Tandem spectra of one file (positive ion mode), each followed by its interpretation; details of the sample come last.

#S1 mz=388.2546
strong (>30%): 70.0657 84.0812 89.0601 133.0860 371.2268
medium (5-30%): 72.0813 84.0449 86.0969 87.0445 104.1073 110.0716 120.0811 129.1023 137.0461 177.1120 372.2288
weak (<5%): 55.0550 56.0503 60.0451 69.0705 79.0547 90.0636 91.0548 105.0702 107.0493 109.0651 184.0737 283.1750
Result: Ion formula C16H38NO9+; adduct and structure open. Retention 2.2 min.
Peak assignments: 69.0705 = C5H9+; 87.0445 = C4H7O2+; 89.0601 = C4H9O2+; 91.0548 = C7H7+; 133.0860 = C6H13O3+; 177.1120 = C8H17O4+; 283.1750 = C12H27O7+

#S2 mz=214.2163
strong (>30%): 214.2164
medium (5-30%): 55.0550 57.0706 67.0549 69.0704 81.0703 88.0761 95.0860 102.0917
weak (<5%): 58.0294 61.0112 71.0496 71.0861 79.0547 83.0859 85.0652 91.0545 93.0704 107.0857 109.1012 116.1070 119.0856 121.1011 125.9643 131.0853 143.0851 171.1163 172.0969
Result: Ion formula C13H28NO+; adduct and structure open. Retention 2.9 min.
Peak assignments: 55.0550 = C4H7+; 57.0706 = C4H9+; 58.0294 = C2H4NO+; 67.0549 = C5H7+; 69.0704 = C5H9+; 71.0496 = C4H7O+; 71.0861 = C5H11+; 79.0547 = C6H7+; 81.0703 = C6H9+; 83.0859 = C6H11+; 85.0652 = C5H9O+; 88.0761 = C4H10NO+; 93.0704 = C7H9+; 95.0860 = C7H11+; 102.0917 = C5H12NO+; 107.0857 = C8H11+; 109.1012 = C8H13+; 116.1070 = C6H14NO+ loss of C7H14; 214.2164 = precursor

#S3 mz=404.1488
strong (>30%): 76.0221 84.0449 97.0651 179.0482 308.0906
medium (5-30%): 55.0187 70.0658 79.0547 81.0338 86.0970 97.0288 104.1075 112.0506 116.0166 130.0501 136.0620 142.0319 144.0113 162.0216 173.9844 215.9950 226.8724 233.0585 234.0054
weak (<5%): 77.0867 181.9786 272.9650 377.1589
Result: Likely formula C16H25N3O7S ([M+H]+, ion C16H26N3O7S+). Likely class: Carboxylic acids and derivatives. Retention 0.7 min.
Peak assignments: 55.0187 = C3H3O+; 70.0658 = C4H8N+; 76.0221 = C2H6NS+; 79.0547 = C6H7+; 81.0338 = C5H5O+; 84.0449 = C4H6NO+; 86.0970 = C5H12N+; 97.0288 = C5H5O2+; 97.0651 = C6H9O+; 104.1075 = C5H14NO+; 112.0506 = C4H6N3O+; 116.0166 = C4H6NOS+; 130.0501 = C5H8NO3+; 142.0319 = C6H8NOS+; 144.0113 = C5H6NO2S+; 308.0906 = C10H18N3O6S+ loss of C6H8O

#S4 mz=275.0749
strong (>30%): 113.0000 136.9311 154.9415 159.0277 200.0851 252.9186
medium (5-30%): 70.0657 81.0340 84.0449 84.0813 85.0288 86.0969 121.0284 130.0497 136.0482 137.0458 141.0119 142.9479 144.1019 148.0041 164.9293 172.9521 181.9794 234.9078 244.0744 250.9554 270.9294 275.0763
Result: Likely formula C10H12N4O4 ([M+Na]+, ion C10H12N4NaO4+). Retention 0.4 min.
Peak assignments: 70.0657 = C4H8N+; 81.0340 = C5H5O+; 84.0449 = C4H6NO+; 84.0813 = C5H10N+; 85.0288 = C4H5O2+; 121.0284 = C7H5O2+; 130.0497 = C5H8NO3+; 136.0482 = C4H7N3NaO+; 137.0458 = C5H5N4O+; 159.0277 = C5H4N4NaO+; 275.0763 = precursor
Ranked candidates for C10H12N4O4 [M+Na]+: Deoxyinosine, O=c1[nH]cnc2c1ncn2C1CC(O)C(CO)O1 (0.24); other (0.76)

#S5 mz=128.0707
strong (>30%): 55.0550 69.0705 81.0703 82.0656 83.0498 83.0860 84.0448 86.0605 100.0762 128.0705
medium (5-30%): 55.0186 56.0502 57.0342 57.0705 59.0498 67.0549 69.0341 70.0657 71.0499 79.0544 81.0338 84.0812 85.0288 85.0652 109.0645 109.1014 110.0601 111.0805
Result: Ion formula probably C6H10NO2+. Retention 0.1 min.
Peak assignments: 55.0186 = C3H3O+ loss of C3H7NO; 55.0550 = C4H7+ loss of C2H3NO2; 56.0502 = C3H6N+ loss of C3H4O2; 57.0342 = C3H5O+ loss of C3H5NO; 57.0705 = C4H9+ loss of C2HNO2; 59.0498 = C3H7O+ loss of C3H3NO; 67.0549 = C5H7+ loss of CH3NO2; 69.0341 = C4H5O+ loss of C2H5NO; 69.0705 = C5H9+ loss of CHNO2; 70.0657 = C4H8N+ loss of C2H2O2; 71.0499 = C4H7O+ loss of C2H3NO; 81.0338 = C5H5O+ loss of CH5NO; 82.0656 = C5H8N+ loss of CH2O2; 83.0498 = C5H7O+ loss of CH3NO; 84.0448 = C4H6NO+ loss of C2H4O; 84.0812 = C5H10N+ loss of CO2; 85.0288 = C4H5O2+ loss of C2H5N; 85.0652 = C5H9O+ loss of HNCO; 86.0605 = C4H8NO+ loss of C2H2O; 100.0762 = C5H10NO+ loss of CO; 110.0601 = C6H8NO+ loss of H2O; 128.0705 = precursor

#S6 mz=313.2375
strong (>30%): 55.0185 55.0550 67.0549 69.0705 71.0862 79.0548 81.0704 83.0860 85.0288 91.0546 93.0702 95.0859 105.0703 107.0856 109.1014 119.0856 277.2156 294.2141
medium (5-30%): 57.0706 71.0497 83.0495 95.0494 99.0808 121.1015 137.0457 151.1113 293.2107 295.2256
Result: C18H33O4+ fits the precursor and fragments; [M+H]+ of C18H32O4. Structure not assigned. Retention 2.6 min.
Peak assignments: 55.0185 = C3H3O+; 55.0550 = C4H7+; 57.0706 = C4H9+; 67.0549 = C5H7+; 69.0705 = C5H9+; 71.0497 = C4H7O+; 71.0862 = C5H11+; 79.0548 = C6H7+; 81.0704 = C6H9+; 83.0495 = C5H7O+; 83.0860 = C6H11+; 85.0288 = C4H5O2+; 91.0546 = C7H7+; 93.0702 = C7H9+; 95.0494 = C6H7O+; 95.0859 = C7H11+; 99.0808 = C6H11O+; 105.0703 = C8H9+; 107.0856 = C8H11+; 109.1014 = C8H13+; 119.0856 = C9H11+; 121.1015 = C9H13+; 151.1113 = C10H15O+

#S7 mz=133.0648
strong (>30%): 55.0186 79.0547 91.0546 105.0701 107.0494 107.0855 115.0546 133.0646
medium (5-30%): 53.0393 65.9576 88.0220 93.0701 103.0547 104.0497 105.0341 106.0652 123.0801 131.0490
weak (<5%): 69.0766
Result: Likely formula C9H8O ([M+H]+, ion C9H9O+). Retention 0.1 min.
Peak assignments: 53.0393 = C4H5+ loss of C5H4O; 55.0186 = C3H3O+ loss of C6H6; 79.0547 = C6H7+ loss of C3H2O; 91.0546 = C7H7+ loss of C2H2O; 103.0547 = C8H7+ loss of CH2O; 105.0341 = C7H5O+ loss of C2H4; 105.0701 = C8H9+ loss of CO; 107.0494 = C7H7O+ loss of C2H2; 115.0546 = C9H7+ loss of H2O; 133.0646 = precursor
Ranked candidates for C9H8O [M+H]+: cinnamaldehyde, O=CC=Cc1ccccc1 (0.11); 4H-1-Benzopyran, C1=COc2ccccc2C1 (0.06); other (0.83)

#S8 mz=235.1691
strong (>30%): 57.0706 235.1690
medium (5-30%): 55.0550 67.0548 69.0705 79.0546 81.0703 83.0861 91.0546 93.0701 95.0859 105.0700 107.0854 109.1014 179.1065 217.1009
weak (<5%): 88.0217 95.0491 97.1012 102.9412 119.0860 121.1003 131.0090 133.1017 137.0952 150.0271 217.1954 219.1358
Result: Likely formula C15H22O2 ([M+H]+, ion C15H23O2+). Retention 0.1 min.
Peak assignments: 55.0550 = C4H7+; 57.0706 = C4H9+; 67.0548 = C5H7+; 69.0705 = C5H9+; 79.0546 = C6H7+; 81.0703 = C6H9+; 83.0861 = C6H11+; 91.0546 = C7H7+; 93.0701 = C7H9+; 95.0491 = C6H7O+; 95.0859 = C7H11+; 97.1012 = C7H13+; 105.0700 = C8H9+; 107.0854 = C8H11+; 109.1014 = C8H13+; 119.0860 = C9H11+; 133.1017 = C10H13+; 179.1065 = C11H15O2+ loss of C4H8; 235.1690 = precursor
Ranked candidates for C15H22O2 [M+H]+: 3,5-Ditert-butyl-4-hydroxybenzaldehyde, CC(C)(C)c1cc(C=O)cc(C(C)(C)C)c1O (0.11); 3,5-Di-tert-butylsalicylaldehyde, CC(C)(C)c1cc(C=O)c(O)c(C(C)(C)C)c1 (0.11); 3,5-Di-tert-butylbenzoic acid, CC(C)(C)c1cc(C(=O)O)cc(C(C)(C)C)c1 (0.04); other (0.74)

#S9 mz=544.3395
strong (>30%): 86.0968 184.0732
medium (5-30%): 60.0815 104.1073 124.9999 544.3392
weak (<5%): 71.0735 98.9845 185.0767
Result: [M+H]+ of LPC 20:4, C28H50NO7P (rule-based lipid annotation). Retention 2.8 min.
Peak assignments: 60.0815 = C3H10N+; 86.0968 = C5H12N+; 104.1073 = C5H14NO+; 124.9999 = C2H6O4P+; 184.0732 = C5H15NO4P+; 544.3392 = precursor

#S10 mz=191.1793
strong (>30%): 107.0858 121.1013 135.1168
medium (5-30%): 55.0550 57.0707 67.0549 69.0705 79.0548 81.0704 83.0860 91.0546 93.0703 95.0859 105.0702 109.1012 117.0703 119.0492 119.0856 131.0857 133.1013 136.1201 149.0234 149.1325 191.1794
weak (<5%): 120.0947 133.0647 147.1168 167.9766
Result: Ion formula C14H23+; adduct and structure open. Retention 2.8 min.
Peak assignments: 55.0550 = C4H7+; 57.0707 = C4H9+; 67.0549 = C5H7+; 69.0705 = C5H9+; 79.0548 = C6H7+; 81.0704 = C6H9+; 83.0860 = C6H11+; 91.0546 = C7H7+; 93.0703 = C7H9+ loss of C7H14; 95.0859 = C7H11+ loss of C7H12; 105.0702 = C8H9+ loss of C6H14; 107.0858 = C8H11+ loss of C6H12; 109.1012 = C8H13+ loss of C6H10; 119.0856 = C9H11+ loss of C5H12; 121.1013 = C9H13+ loss of C5H10; 133.1013 = C10H13+ loss of C4H10; 135.1168 = C10H15+ loss of C4H8; 147.1168 = C11H15+ loss of C3H8; 149.1325 = C11H17+ loss of C3H6; 191.1794 = precursor

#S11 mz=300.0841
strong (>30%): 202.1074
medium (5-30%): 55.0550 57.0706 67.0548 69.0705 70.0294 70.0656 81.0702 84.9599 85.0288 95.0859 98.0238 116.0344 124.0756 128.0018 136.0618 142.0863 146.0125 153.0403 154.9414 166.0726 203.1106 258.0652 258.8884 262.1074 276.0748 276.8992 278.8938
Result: Likely formula C9H18NO8P ([M+H]+, ion C9H19NO8P+). Retention 0.7 min.
Peak assignments: 55.0550 = C4H7+; 57.0706 = C4H9+; 67.0548 = C5H7+; 69.0705 = C5H9+; 70.0294 = C3H4NO+; 70.0656 = C4H8N+; 81.0702 = C6H9+; 85.0288 = C4H5O2+; 95.0859 = C7H11+; 98.0238 = C4H4NO2+; 116.0344 = C4H6NO3+; 124.0756 = C7H10NO+; 142.0863 = C7H12NO2+; 202.1074 = C9H16NO4+ loss of H3PO4
Ranked candidates for C9H18NO8P [M+H]+: Phosphopantothenic acid, CC(C)(COP(=O)(O)O)C(O)C(=O)NCCC(=O)O (0.46); other (0.54)

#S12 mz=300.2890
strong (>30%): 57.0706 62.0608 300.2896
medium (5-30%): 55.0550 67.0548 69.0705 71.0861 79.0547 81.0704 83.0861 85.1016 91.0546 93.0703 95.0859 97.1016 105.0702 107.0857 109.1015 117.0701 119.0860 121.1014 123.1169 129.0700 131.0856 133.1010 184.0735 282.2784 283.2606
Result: Level 3: NAE 16:0 | C18H37NO2 | [M+H]+. Retention 3.1 min.
Peak assignments: 55.0550 = C4H7+; 57.0706 = C4H9+; 62.0608 = C2H8NO+; 67.0548 = C5H7+; 69.0705 = C5H9+; 71.0861 = C5H11+; 79.0547 = C6H7+; 81.0704 = C6H9+; 83.0861 = C6H11+; 85.1016 = C6H13+; 91.0546 = C7H7+; 93.0703 = C7H9+; 95.0859 = C7H11+; 97.1016 = C7H13+; 105.0702 = C8H9+; 107.0857 = C8H11+; 109.1015 = C8H13+; 119.0860 = C9H11+; 121.1014 = C9H13+; 123.1169 = C9H15+; 133.1010 = C10H13+; 300.2896 = precursor

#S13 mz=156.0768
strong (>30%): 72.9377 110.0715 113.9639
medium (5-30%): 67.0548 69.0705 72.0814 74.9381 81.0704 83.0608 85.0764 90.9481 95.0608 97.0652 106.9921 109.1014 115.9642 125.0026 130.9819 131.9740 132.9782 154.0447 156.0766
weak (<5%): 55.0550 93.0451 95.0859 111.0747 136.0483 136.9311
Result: [M+H]+ of C6H9N3O2: histidine, NC(Cc1c[nH]cn1)C(=O)O. Retention 0.4 min.
Peak assignments: 55.0550 = C4H7+; 67.0548 = C5H7+ loss of CH3N3O2; 69.0705 = C5H9+ loss of CHN3O2; 72.0814 = C4H10N+ loss of C2N2O2; 83.0608 = C4H7N2+ (piece *Cc1c[nH]cn1); 85.0764 = C4H9N2+ loss of C2HNO2; 93.0451 = C5H5N2+ loss of CH5NO2; 95.0608 = C5H7N2+ loss of CH3NO2; 110.0715 = C5H8N3+ histidine immonium; 156.0766 = precursor
Ranked candidates for C6H9N3O2 [M+H]+: histidine, NC(Cc1c[nH]cn1)C(=O)O (0.90); other (0.10)

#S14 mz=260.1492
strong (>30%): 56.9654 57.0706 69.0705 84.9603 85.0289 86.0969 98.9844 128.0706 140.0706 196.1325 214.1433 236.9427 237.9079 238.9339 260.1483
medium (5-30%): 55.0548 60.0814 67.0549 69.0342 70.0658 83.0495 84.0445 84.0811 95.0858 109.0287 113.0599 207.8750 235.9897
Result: CAR 5:1;O, C12H21NO5, [M+H]+; acylcarnitine by its class-specific fragments. Retention 0.8 min.
Peak assignments: 55.0548 = C4H7+; 57.0706 = C4H9+; 60.0814 = C3H10N+; 67.0549 = C5H7+; 69.0342 = C4H5O+; 69.0705 = C5H9+; 70.0658 = C4H8N+; 83.0495 = C5H7O+; 84.0445 = C4H6NO+; 84.0811 = C5H10N+; 85.0289 = C4H5O2+; 86.0969 = C5H12N+; 95.0858 = C7H11+; 109.0287 = C6H5O2+; 113.0599 = C6H9O2+; 128.0706 = C6H10NO2+; 140.0706 = C7H10NO2+; 260.1483 = precursor

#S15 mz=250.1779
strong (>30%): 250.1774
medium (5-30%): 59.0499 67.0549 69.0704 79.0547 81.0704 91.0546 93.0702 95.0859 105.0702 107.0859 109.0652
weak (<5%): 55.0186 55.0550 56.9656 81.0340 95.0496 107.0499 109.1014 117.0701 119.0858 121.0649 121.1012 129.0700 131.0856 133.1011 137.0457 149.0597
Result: Ion formula C13H25NNaO2+; adduct and structure open. Another ion of the same compound would help confirm this. Retention 2.6 min.
Peak assignments: 55.0186 = C3H3O+; 55.0550 = C4H7+; 59.0499 = C3H7O+; 67.0549 = C5H7+; 69.0704 = C5H9+; 79.0547 = C6H7+; 81.0340 = C5H5O+; 81.0704 = C6H9+; 91.0546 = C7H7+; 93.0702 = C7H9+; 95.0496 = C6H7O+; 95.0859 = C7H11+; 105.0702 = C8H9+; 107.0499 = C7H7O+; 107.0859 = C8H11+; 109.0652 = C7H9O+; 109.1014 = C8H13+; 117.0701 = C9H9+; 119.0858 = C9H11+; 121.0649 = C8H9O+; 121.1012 = C9H13+; 131.0856 = C10H11+; 133.1011 = C10H13+; 250.1774 = precursor

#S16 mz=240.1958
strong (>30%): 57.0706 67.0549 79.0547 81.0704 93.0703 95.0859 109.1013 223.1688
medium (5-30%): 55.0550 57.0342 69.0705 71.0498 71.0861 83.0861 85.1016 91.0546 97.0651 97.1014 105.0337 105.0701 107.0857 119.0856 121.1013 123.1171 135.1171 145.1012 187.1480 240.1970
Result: Likely formula C14H22O2 ([M+NH4]+, ion C14H26NO2+). Retention 2.7 min.
Peak assignments: 55.0550 = C4H7+; 57.0342 = C3H5O+; 57.0706 = C4H9+; 67.0549 = C5H7+; 69.0705 = C5H9+; 71.0498 = C4H7O+; 71.0861 = C5H11+; 79.0547 = C6H7+; 81.0704 = C6H9+; 83.0861 = C6H11+; 85.1016 = C6H13+; 91.0546 = C7H7+; 93.0703 = C7H9+; 95.0859 = C7H11+; 97.0651 = C6H9O+; 97.1014 = C7H13+; 105.0337 = C7H5O+; 105.0701 = C8H9+; 107.0857 = C8H11+; 109.1013 = C8H13+; 119.0856 = C9H11+; 121.1013 = C9H13+; 123.1171 = C9H15+; 135.1171 = C10H15+; 145.1012 = C11H13+ loss of C3H13NO2; 187.1480 = C14H19+ loss of 2 H2O + NH3; 240.1970 = precursor

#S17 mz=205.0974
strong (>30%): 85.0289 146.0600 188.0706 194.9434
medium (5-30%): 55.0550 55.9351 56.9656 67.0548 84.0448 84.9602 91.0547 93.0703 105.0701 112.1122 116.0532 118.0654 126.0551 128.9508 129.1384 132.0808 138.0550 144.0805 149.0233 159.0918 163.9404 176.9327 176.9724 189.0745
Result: Ion formula C11H13N2O2+; adduct and structure open. Retention 2.0 min.
Peak assignments: 55.0550 = C4H7+; 67.0548 = C5H7+; 84.0448 = C4H6NO+; 85.0289 = C4H5O2+; 91.0547 = C7H7+; 93.0703 = C7H9+; 105.0701 = C8H9+; 118.0654 = C8H8N+ loss of C3H5NO2; 126.0551 = C6H8NO2+ loss of C5H5N; 132.0808 = C9H10N+ loss of C2H3NO2; 138.0550 = C7H8NO2+ loss of C4H5N; 144.0805 = C10H10N+ loss of CH3NO2; 146.0600 = C9H8NO+ loss of C2H5NO; 159.0918 = C10H11N2+ loss of CH2O2; 188.0706 = C11H10NO2+ loss of NH3
Ranked candidates for C11H12N2O2 [M+H]+: Tryptophan, NC(Cc1c[nH]c2ccccc12)C(=O)O (0.36); other (0.64)

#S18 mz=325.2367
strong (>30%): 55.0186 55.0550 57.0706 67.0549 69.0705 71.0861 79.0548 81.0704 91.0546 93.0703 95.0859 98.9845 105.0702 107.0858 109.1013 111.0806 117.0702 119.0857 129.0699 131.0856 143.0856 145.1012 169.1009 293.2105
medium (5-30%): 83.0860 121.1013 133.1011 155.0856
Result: Ion formula C19H33O4+; adduct and structure open. Retention 2.8 min.
Peak assignments: 55.0186 = C3H3O+; 55.0550 = C4H7+; 57.0706 = C4H9+; 67.0549 = C5H7+; 69.0705 = C5H9+; 71.0861 = C5H11+; 79.0548 = C6H7+; 81.0704 = C6H9+; 83.0860 = C6H11+; 91.0546 = C7H7+; 93.0703 = C7H9+; 95.0859 = C7H11+; 105.0702 = C8H9+; 107.0858 = C8H11+; 109.1013 = C8H13+; 111.0806 = C7H11O+; 117.0702 = C9H9+; 119.0857 = C9H11+; 121.1013 = C9H13+; 129.0699 = C10H9+; 131.0856 = C10H11+; 133.1011 = C10H13+; 143.0856 = C11H11+; 145.1012 = C11H13+; 155.0856 = C12H11+; 169.1009 = C13H13+

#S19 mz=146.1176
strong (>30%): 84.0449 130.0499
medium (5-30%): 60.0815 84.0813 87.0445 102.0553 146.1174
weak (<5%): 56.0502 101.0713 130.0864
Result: Ion formula C7H16NO2+; adduct and structure open. Retention 0.4 min.
Peak assignments: 60.0815 = C3H10N+ loss of C4H6O2; 84.0449 = C4H6NO+ loss of C3H10O; 84.0813 = C5H10N+ loss of C2H6O2; 87.0445 = C4H7O2+ loss of C3H9N; 102.0553 = C4H8NO2+ loss of C3H8; 146.1174 = precursor

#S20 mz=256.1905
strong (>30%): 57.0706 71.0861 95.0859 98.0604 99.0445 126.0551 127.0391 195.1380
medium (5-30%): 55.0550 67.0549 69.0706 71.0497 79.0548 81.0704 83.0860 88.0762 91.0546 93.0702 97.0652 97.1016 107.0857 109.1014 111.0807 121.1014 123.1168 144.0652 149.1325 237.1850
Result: Ion formula C14H26NO3+; adduct and structure open. Retention 2.8 min.
Peak assignments: 55.0550 = C4H7+; 57.0706 = C4H9+; 67.0549 = C5H7+; 69.0706 = C5H9+; 71.0497 = C4H7O+; 71.0861 = C5H11+; 79.0548 = C6H7+; 81.0704 = C6H9+; 83.0860 = C6H11+; 88.0762 = C4H10NO+; 91.0546 = C7H7+; 93.0702 = C7H9+; 95.0859 = C7H11+; 97.0652 = C6H9O+; 97.1016 = C7H13+; 98.0604 = C5H8NO+; 99.0445 = C5H7O2+; 107.0857 = C8H11+; 109.1014 = C8H13+; 111.0807 = C7H11O+; 121.1014 = C9H13+; 123.1168 = C9H15+; 126.0551 = C6H8NO2+; 127.0391 = C6H7O3+; 144.0652 = C6H10NO3+; 149.1325 = C11H17+; 195.1380 = C12H19O2+ loss of C2H7NO

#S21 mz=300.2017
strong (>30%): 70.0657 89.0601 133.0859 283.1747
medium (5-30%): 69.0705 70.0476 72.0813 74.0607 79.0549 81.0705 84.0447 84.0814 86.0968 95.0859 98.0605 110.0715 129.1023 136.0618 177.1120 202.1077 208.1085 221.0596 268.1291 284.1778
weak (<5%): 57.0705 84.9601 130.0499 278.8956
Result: Ion formula C12H30NO7+; adduct and structure open. Likely class: Organooxygen compounds. Retention 2.1 min.
Peak assignments: 69.0705 = C5H9+; 79.0549 = C6H7+; 81.0705 = C6H9+; 89.0601 = C4H9O2+; 95.0859 = C7H11+; 133.0859 = C6H13O3+; 202.1077 = C9H16NO4+ loss of C3H14O3; 283.1747 = C12H27O7+ loss of NH3

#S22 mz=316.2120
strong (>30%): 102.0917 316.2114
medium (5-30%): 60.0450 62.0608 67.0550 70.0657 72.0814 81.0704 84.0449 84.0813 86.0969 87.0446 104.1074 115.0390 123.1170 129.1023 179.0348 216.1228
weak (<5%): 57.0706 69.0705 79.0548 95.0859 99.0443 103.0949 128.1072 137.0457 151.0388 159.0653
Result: Likely formula C16H29NO5 ([M+H]+, ion C16H30NO5+). Retention 2.1 min.
Peak assignments: 60.0450 = C2H6NO+; 62.0608 = C2H8NO+; 67.0550 = C5H7+; 69.0705 = C5H9+; 70.0657 = C4H8N+; 72.0814 = C4H10N+; 81.0704 = C6H9+; 84.0449 = C4H6NO+; 84.0813 = C5H10N+; 86.0969 = C5H12N+; 87.0446 = C4H7O2+; 95.0859 = C7H11+; 102.0917 = C5H12NO+; 104.1074 = C5H14NO+; 115.0390 = C5H7O3+; 123.1170 = C9H15+; 151.0388 = C8H7O3+; 159.0653 = C7H11O4+; 216.1228 = C10H18NO4+; 316.2114 = precursor
Ranked candidates for C16H29NO5 [M+H]+: COC(=O)CCC(=O)OCCN1C(C)(C)CC(O)CC1(C)C (0.10); CC1(C)CC(OC(=O)CCCC(=O)O)CC(C)(C)N1CCO (in silico) (0.04); COC(=O)CCC(=O)OC1CC(C)(C)N(CCO)C(C)(C)C1 (in silico) (0.04); other (0.82)

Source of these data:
Mass spectrometer: Q Exactive
Study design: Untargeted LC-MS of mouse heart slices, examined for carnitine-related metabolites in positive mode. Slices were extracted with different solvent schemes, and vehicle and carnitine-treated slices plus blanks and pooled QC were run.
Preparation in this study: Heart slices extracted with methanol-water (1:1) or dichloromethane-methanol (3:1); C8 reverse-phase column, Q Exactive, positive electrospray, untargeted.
Sample metadata: method: C8 column, positive mode, Q Exactive; run type: pooled QC
Data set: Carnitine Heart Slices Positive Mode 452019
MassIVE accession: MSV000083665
